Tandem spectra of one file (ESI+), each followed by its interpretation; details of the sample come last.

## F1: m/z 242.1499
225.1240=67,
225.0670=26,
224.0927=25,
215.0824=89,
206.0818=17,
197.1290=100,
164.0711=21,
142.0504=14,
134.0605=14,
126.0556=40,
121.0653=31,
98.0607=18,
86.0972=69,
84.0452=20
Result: The ion is C11H20N3O3+. Likely class: Carboxylic acids and derivatives. Observed at 398 s.
Peaks: 84.0452 C4H6NO+ | 86.0972 C5H12N+ | 98.0607 C5H8NO+ | 121.0653 C8H9O+ | 126.0556 C6H8NO2+ | 134.0605 C8H8NO+ | 142.0504 C6H8NO3+ | 164.0711 C9H10NO2+ | 197.1290 C10H17N2O2+ | 225.1240 C11H17N2O3+

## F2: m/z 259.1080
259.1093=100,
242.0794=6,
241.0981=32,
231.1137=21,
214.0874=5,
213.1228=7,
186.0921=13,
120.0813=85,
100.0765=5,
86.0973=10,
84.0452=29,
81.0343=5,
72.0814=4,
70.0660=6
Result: The ion is C14H15N2O3+. Likely class: Carboxylic acids and derivatives. Observed at 398 s.
Peaks: 70.0660 C4H8N+ | 72.0814 C4H10N+ | 81.0343 C5H5O+ | 84.0452 C4H6NO+ | 100.0765 C5H10NO+ | 120.0813 C8H10N+ | 186.0921 C12H12NO+ | 214.0874 C13H12NO2+ | 231.1137 C13H15N2O2+ | 241.0981 C14H13N2O2+ | 259.1093 C14H15N2O3+ (precursor)

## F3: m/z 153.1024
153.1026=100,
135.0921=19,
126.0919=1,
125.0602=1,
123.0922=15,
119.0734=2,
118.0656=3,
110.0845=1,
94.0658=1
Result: The ion is C8H13N2O+. Observed at 398 s.
Peaks: 118.0656 C8H8N+ | 123.0922 C7H11N2+ | 135.0921 C8H11N2+ | 153.1026 C8H13N2O+ (precursor)

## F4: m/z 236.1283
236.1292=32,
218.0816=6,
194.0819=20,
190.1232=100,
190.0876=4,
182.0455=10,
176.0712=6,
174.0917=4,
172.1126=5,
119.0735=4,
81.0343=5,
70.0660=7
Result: The ion is C13H18NO3+. Likely class: Carboxylic acids and derivatives. Observed at 398 s.
Peaks: 70.0660 C4H8N+ | 81.0343 C5H5O+ | 172.1126 C12H14N+ | 176.0712 C10H10NO2+ | 190.1232 C12H16NO+ | 194.0819 C10H12NO3+ | 236.1292 C13H18NO3+ (precursor)

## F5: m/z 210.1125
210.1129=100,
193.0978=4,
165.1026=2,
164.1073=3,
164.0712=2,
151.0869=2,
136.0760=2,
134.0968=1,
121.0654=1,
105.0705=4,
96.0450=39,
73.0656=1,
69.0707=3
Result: Tentative composition C11H16NO3+. Observed at 398 s.
Peaks: 69.0707 C5H9+ | 96.0450 C5H6NO+ | 105.0705 C8H9+ | 136.0760 C8H10NO+ | 164.0712 C9H10NO2+ | 164.1073 C10H14NO+ | 210.1129 C11H16NO3+ (precursor)

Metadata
Source given for the study: cereal vinegar sediment (food)
Acquired on: Q Exactive HF-X
Method: positive mode, HSS T3, Q Exactive HF-X
Material: cereal vinegar sediment
Extract: 80% methanol
Dataset: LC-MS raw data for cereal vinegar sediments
